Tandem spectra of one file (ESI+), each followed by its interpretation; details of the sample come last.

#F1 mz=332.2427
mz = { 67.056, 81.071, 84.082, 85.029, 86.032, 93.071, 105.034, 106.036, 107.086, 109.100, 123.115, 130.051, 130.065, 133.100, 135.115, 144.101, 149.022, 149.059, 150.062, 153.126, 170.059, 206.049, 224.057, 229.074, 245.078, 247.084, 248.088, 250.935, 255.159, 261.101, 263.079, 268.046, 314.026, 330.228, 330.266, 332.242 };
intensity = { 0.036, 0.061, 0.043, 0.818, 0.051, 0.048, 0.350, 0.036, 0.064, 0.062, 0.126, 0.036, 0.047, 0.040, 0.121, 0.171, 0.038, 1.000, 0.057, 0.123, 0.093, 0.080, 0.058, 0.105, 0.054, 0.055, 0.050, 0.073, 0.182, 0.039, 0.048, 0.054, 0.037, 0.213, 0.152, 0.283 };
[M+H]+ of CAR 10:0;O, C17H33NO5 (rule-based lipid annotation). Only the carbons, unsaturation and extra oxygens of the chain are known. tR 206 s.
Peaks:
  332.242 C17H34NO5+ (precursor)
  255.159 C14H23O4+ (loss of C3H11NO)
  153.126 C10H17O+
  149.059 C9H9O2+
  144.101 C7H14NO2+
  130.065 C9H8N+
  109.100 C8H13+
  107.086 C8H11+
  105.034 C7H5O+
  85.029 C4H5O2+

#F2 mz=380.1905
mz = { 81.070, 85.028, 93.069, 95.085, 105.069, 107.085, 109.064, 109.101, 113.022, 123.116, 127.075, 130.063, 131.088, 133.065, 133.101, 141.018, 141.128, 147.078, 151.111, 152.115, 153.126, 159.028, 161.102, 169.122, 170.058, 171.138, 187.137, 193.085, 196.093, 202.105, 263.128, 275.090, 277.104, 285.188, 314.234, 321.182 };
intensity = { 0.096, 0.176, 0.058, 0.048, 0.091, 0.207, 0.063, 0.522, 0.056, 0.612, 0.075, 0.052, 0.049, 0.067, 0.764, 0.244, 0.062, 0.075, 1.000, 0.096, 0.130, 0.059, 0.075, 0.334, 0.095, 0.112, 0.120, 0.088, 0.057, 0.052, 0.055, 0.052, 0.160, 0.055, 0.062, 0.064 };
Likely formula C16H26O9 ([M+NH4]+, ion C16H30NO9+). tR 206 s.
Peaks:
  263.128 C15H19O4+
  193.085 C11H13O3+
  171.138 C10H19O2+
  170.058 C11H8NO+
  169.122 C10H17O2+
  159.028 C6H7O5+
  153.126 C10H17O+
  151.111 C10H15O+
  141.128 C9H17O+
  141.018 C6H5O4+
  133.101 C10H13+
  133.065 C9H9O+
  127.075 C7H11O2+
  123.116 C9H15+
  113.022 C5H5O3+
  109.101 C8H13+
  109.064 C7H9O+
  107.085 C8H11+
  105.069 C8H9+
  95.085 C7H11+
  93.069 C7H9+
  85.028 C4H5O2+
  81.070 C6H9+

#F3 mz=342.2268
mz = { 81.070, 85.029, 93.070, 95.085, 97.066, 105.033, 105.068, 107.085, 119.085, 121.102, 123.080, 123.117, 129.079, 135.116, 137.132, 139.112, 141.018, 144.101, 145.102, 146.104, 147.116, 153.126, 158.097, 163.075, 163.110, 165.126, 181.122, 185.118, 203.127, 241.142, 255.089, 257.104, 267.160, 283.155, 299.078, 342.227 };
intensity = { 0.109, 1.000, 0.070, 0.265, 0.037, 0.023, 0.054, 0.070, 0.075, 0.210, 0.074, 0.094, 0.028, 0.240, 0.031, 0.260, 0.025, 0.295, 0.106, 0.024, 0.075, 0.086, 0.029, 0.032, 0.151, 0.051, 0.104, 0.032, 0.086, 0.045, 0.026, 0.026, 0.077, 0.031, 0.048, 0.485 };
Fragments are those of a acylcarnitine. Mass fits CAR 11:2;O, C18H31NO5, as [M+H]+. tR 207 s.
Peaks:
  342.227 C18H32NO5+ (precursor)
  267.160 C15H23O4+ (loss of C3H9NO)
  241.142 C13H21O4+
  203.127 C10H19O4+
  181.122 C11H17O2+
  165.126 C11H17O+
  153.126 C10H17O+
  147.116 C11H15+
  144.101 C7H14NO2+
  139.112 C9H15O+
  135.116 C10H15+
  123.117 C9H15+
  123.080 C8H11O+
  121.102 C9H13+
  119.085 C9H11+
  107.085 C8H11+
  95.085 C7H11+
  93.070 C7H9+
  85.029 C4H5O2+
  81.070 C6H9+

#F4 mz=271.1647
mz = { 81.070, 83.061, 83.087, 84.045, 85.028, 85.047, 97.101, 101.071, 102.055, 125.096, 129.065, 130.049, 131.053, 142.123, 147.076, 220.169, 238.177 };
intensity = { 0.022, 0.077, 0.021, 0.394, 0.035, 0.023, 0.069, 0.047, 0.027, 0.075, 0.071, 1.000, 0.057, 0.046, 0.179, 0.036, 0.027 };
Likely formula C13H22N2O4 ([M+H]+, ion C13H23N2O4+). Likely class: Carboxylic acids and derivatives. tR 208 s.
Peaks:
  147.076 C5H11N2O3+
  142.123 C8H16NO+
  130.049 C5H8NO3+
  129.065 C5H9N2O2+
  125.096 C8H13O+
  101.071 C4H9N2O+
  97.101 C7H13+
  84.045 C4H6NO+
  83.061 C4H7N2+

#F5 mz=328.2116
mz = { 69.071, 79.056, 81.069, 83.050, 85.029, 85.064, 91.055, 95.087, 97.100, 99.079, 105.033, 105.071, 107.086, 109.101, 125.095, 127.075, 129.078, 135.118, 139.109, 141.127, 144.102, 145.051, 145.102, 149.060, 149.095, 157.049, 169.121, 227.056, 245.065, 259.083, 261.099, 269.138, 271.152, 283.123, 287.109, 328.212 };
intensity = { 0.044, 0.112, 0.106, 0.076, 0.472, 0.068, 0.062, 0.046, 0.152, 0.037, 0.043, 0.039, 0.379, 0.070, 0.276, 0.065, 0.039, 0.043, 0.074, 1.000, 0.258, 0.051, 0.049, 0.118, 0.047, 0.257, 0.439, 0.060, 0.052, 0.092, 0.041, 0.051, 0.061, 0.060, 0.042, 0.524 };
Level 3: CAR 10:2;O | C17H29NO5 | [M+H]+. tR 214 s.
Peaks:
  328.212 C17H30NO5+ (precursor)
  271.152 C14H23O5+ (loss of C3H7N)
  269.138 C14H21O5+ (loss of C3H9N)
  169.121 C10H17O2+
  157.049 C7H9O4+
  149.095 C10H13O+
  149.060 C9H9O2+
  145.102 C11H13+
  144.102 C7H14NO2+
  141.127 C9H17O+
  127.075 C7H11O2+
  125.095 C8H13O+
  109.101 C8H13+
  107.086 C8H11+
  105.033 C7H5O+
  97.100 C7H13+
  91.055 C7H7+
  85.064 C5H9O+
  85.029 C4H5O2+
  83.050 C5H7O+
  81.069 C6H9+

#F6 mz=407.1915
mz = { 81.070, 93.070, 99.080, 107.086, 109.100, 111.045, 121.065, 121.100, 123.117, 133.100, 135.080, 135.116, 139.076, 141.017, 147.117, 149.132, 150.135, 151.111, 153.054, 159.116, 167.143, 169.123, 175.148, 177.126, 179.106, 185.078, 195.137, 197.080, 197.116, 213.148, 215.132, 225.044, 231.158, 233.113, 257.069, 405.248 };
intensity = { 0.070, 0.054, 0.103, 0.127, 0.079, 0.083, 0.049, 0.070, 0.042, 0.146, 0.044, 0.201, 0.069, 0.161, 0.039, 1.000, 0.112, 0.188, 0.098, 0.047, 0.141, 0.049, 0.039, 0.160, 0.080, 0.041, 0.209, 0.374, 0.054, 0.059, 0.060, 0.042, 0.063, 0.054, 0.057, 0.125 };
Likely formula C18H30O10 ([M+H]+, ion C18H31O10+). tR 215 s.
Peaks:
  231.158 C12H23O4+
  213.148 C12H21O3+
  197.116 C11H17O3+
  197.080 C10H13O4+
  195.137 C12H19O2+
  179.106 C11H15O2+
  177.126 C12H17O+
  167.143 C11H19O+
  159.116 C12H15+
  153.054 C8H9O3+
  151.111 C10H15O+
  149.132 C11H17+
  141.017 C6H5O4+
  139.076 C8H11O2+
  135.116 C10H15+
  135.080 C9H11O+
  133.100 C10H13+
  123.117 C9H15+
  121.100 C9H13+
  121.065 C8H9O+
  109.100 C8H13+
  107.086 C8H11+
  99.080 C6H11O+
  93.070 C7H9+
  81.070 C6H9+

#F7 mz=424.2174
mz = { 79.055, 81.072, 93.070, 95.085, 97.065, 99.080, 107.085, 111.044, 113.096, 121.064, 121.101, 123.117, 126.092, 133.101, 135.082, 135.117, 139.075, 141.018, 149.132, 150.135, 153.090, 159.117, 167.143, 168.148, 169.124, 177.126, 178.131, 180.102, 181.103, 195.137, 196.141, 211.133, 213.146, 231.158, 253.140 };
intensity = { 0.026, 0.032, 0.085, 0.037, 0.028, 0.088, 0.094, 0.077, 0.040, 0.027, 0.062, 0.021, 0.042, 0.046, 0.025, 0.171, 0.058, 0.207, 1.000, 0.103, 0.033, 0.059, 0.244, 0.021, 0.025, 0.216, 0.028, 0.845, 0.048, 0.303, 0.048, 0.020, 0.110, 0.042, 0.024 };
Composition C18H34NO10+; not identified further. tR 218 s.
Peaks:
  231.158 C12H23O4+
  195.137 C12H19O2+
  180.102 C10H14NO2+
  177.126 C12H17O+
  167.143 C11H19O+
  159.117 C12H15+
  149.132 C11H17+
  141.018 C6H5O4+
  139.075 C8H11O2+
  135.117 C10H15+
  133.101 C10H13+
  121.101 C9H13+
  113.096 C7H13O+
  111.044 C6H7O2+
  107.085 C8H11+
  99.080 C6H11O+
  93.070 C7H9+

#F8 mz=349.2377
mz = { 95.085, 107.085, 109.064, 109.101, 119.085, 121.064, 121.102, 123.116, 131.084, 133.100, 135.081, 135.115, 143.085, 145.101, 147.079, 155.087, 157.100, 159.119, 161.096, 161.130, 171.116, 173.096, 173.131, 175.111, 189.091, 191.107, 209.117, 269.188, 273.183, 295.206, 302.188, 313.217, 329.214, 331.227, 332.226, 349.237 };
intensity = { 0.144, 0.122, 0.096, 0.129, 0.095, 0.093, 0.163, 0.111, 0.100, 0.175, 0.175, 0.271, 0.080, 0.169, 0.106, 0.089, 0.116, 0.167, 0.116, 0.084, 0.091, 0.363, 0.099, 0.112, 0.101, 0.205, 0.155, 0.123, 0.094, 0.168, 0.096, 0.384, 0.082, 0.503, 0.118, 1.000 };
Likely formula C21H32O4 ([M+H]+, ion C21H33O4+). tR 219 s.
Chance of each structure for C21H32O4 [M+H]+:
  45% CC(O)C1CCC2C3=CC(=O)C4CC(O)C(O)CC4(C)C3CCC21C
  55% other
Peaks:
  349.237 C21H33O4+ (precursor)
  331.227 C21H31O3+ (loss of H2O)
  313.217 C21H29O2+ (loss of 2 H2O)
  302.188 C19H26O3+•
  295.206 C21H27O+ (loss of 3 H2O)
  273.183 C18H25O2+ (loss of C3H8O2)
  269.188 C19H25O+ (loss of C2H8O3)
  209.117 C12H17O3+
  191.107 C12H15O2+
  189.091 C12H13O2+
  175.111 C12H15O+
  173.096 C12H13O+
  171.116 C13H15+
  161.096 C11H13O+
  157.100 C12H13+
  147.079 C10H11O+
  145.101 C11H13+
  143.085 C11H11+
  135.115 C10H15+
  135.081 C9H11O+
  133.100 C10H13+
  131.084 C10H11+
  123.116 C9H15+
  121.102 C9H13+
  121.064 C8H9O+
  119.085 C9H11+
  109.101 C8H13+
  109.064 C7H9O+
  107.085 C8H11+
  95.085 C7H11+

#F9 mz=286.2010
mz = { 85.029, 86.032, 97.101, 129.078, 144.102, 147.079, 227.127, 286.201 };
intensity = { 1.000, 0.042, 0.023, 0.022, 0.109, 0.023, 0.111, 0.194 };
Composition C15H28NO4+; not identified further. Likely class: Fatty Acyls. tR 220 s.
Peaks:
  286.201 C15H28NO4+ (precursor)
  227.127 C12H19O4+ (loss of C3H9N)
  144.102 C7H14NO2+
  85.029 C4H5O2+

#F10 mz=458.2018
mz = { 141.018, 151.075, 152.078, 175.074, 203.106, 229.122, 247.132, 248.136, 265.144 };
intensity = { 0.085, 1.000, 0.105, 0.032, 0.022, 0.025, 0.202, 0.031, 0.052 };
Likely formula C21H28O10 ([M+NH4]+, ion C21H32NO10+). Likely class: Organooxygen compounds. tR 223 s.
Chance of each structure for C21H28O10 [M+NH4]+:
  45% gamma-CEHC glucuronide, Cc1c(OC2OC(C(=O)O)C(O)C(O)C2O)cc2c(c1C)OC(C)(CCC(=O)O)CC2
  55% other
Peaks:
  265.144 C15H21O4+
  247.132 C15H19O3+
  151.075 C9H11O2+
  141.018 C6H5O4+

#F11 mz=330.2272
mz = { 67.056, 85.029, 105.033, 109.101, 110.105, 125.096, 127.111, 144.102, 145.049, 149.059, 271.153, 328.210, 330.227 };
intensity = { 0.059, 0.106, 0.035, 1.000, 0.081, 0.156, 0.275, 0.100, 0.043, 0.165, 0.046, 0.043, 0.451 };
Composition C17H32NO5+; not identified further. tR 226 s.
Peaks:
  330.227 C17H32NO5+ (precursor)
  271.153 C14H23O5+ (loss of C3H9N)
  149.059 C9H9O2+
  145.049 C6H9O4+
  144.102 C7H14NO2+
  127.111 C8H15O+
  125.096 C8H13O+
  109.101 C8H13+
  85.029 C4H5O2+

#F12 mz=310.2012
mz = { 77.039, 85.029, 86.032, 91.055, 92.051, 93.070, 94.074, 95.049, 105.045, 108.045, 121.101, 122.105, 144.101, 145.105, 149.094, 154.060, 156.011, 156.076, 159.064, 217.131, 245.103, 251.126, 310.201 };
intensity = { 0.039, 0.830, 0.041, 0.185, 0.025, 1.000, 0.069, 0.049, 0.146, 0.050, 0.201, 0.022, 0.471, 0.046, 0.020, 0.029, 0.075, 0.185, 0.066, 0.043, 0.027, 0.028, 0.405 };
Lipid: CAR 10:3 (C17H27NO4, [M+H]+). tR 228 s.
Peaks:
  310.201 C17H28NO4+ (precursor)
  159.064 C7H11O4+
  144.101 C7H14NO2+
  121.101 C9H13+
  108.045 C6H6NO+
  95.049 C6H7O+
  93.070 C7H9+
  91.055 C7H7+
  85.029 C4H5O2+

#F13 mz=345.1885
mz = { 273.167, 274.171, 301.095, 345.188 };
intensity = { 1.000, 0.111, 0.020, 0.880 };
Likely formula C15H30O7 ([M+Na]+, ion C15H30NaO7+). tR 228 s.
Chance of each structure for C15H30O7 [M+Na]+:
  22% CC(O)COC(C)COC(C)COC(C)COCCC(=O)O
  12% CC(O)COC(C)COC(C)COC(C)COC(C)C(=O)O (in silico)
  7% CCCCOCCOCCOCCOCCOCCC(=O)O
  59% other

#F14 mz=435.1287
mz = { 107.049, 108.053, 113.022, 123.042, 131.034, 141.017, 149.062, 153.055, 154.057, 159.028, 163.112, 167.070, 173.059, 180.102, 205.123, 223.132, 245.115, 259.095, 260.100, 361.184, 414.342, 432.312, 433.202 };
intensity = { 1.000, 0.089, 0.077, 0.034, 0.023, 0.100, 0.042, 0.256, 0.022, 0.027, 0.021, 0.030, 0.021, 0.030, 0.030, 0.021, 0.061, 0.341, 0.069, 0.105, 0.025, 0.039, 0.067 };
Likely formula C21H22O10 ([M+H]+, ion C21H23O10+). tR 229 s.
Peaks:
  259.095 C15H15O4+
  245.115 C15H17O3+
  153.055 C8H9O3+
  113.022 C5H5O3+
  107.049 C7H7O+

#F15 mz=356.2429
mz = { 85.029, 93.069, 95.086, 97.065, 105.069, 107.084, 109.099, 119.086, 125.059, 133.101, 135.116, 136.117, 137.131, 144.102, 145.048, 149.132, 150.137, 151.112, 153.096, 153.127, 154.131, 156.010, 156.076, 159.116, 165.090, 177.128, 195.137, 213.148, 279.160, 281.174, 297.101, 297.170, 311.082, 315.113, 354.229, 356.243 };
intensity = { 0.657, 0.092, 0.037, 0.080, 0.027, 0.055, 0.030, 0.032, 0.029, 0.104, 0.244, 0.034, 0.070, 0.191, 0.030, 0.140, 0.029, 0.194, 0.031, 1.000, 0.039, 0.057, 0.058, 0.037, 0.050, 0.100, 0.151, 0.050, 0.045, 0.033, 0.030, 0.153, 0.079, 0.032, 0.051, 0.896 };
Fragments are those of a acylcarnitine. Mass fits CAR 12:2;O, C19H33NO5, as [M+H]+. tR 233 s.
Peaks:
  356.243 C19H34NO5+ (precursor)
  297.170 C16H25O5+ (loss of C3H9N)
  279.160 C16H23O4+ (loss of C3H11NO)
  213.148 C12H21O3+
  195.137 C12H19O2+
  177.128 C12H17O+
  165.090 C10H13O2+
  153.127 C10H17O+
  151.112 C10H15O+
  149.132 C11H17+
  144.102 C7H14NO2+
  137.131 C10H17+
  135.116 C10H15+
  133.101 C10H13+
  107.084 C8H11+
  97.065 C6H9O+
  93.069 C7H9+
  85.029 C4H5O2+

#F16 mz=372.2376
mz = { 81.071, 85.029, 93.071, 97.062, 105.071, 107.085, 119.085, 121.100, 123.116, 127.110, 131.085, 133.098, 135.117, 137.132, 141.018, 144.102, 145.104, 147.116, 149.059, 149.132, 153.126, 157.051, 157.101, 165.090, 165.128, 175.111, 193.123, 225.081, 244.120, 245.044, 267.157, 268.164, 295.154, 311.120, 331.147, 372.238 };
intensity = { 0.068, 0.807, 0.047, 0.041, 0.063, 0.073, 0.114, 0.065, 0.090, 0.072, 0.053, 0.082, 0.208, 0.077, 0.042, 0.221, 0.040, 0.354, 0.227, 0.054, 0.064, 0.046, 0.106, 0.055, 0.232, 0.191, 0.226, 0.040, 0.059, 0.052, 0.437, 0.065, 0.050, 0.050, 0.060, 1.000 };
acylcarnitine; CAR 12:2;O2; C19H33NO6; [M+H]+. tR 234 s.
Peaks:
  372.238 C19H34NO6+ (precursor)
  295.154 C16H23O5+ (loss of C3H11NO)
  267.157 C15H23O4+
  193.123 C12H17O2+
  175.111 C12H15O+
  165.128 C11H17O+
  165.090 C10H13O2+
  157.101 C12H13+
  153.126 C10H17O+
  149.132 C11H17+
  149.059 C9H9O2+
  147.116 C11H15+
  144.102 C7H14NO2+
  141.018 C6H5O4+
  137.132 C10H17+
  135.117 C10H15+
  131.085 C10H11+
  127.110 C8H15O+
  123.116 C9H15+
  121.100 C9H13+
  119.085 C9H11+
  107.085 C8H11+
  93.071 C7H9+
  85.029 C4H5O2+

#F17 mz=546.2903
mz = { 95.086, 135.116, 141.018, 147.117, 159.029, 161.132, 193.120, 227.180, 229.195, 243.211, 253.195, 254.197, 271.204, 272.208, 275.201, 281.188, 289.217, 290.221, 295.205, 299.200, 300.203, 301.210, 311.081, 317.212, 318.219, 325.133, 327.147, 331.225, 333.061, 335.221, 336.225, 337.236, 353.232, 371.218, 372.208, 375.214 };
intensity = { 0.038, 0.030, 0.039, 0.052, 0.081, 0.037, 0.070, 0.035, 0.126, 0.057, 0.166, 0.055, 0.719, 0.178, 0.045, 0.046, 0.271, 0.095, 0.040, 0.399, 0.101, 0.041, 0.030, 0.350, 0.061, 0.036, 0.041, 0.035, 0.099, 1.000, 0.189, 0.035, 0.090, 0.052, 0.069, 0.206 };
Likely formula C26H40O11 ([M+NH4]+, ion C26H44NO11+). tR 234 s.
Peaks:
  353.232 C20H33O5+
  335.221 C20H31O4+
  317.212 C20H29O3+
  299.200 C20H27O2+
  289.217 C19H29O2+
  281.188 C20H25O+
  275.201 C18H27O2+
  271.204 C19H27O+
  253.195 C19H25+
  243.211 C18H27+
  229.195 C17H25+
  159.029 C6H7O5+
  147.117 C11H15+

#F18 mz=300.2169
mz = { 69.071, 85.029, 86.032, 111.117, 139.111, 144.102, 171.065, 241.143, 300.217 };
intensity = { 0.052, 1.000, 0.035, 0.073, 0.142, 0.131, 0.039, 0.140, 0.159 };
Fragments are those of a acylcarnitine. Mass fits CAR 9:1, C16H29NO4, as [M+H]+. Double-bond position and branching are not determined. tR 239 s.
Peaks:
  300.217 C16H30NO4+ (precursor)
  241.143 C13H21O4+ (loss of C3H9N)
  144.102 C7H14NO2+
  139.111 C9H15O+
  111.117 C8H15+
  85.029 C4H5O2+
  69.071 C5H9+

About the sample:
Species: Homo sapiens
Mass spectrometer: impact
Method: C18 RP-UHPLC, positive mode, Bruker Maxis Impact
Clinical group: non-type 1 diabetes
Material: Urine
Project: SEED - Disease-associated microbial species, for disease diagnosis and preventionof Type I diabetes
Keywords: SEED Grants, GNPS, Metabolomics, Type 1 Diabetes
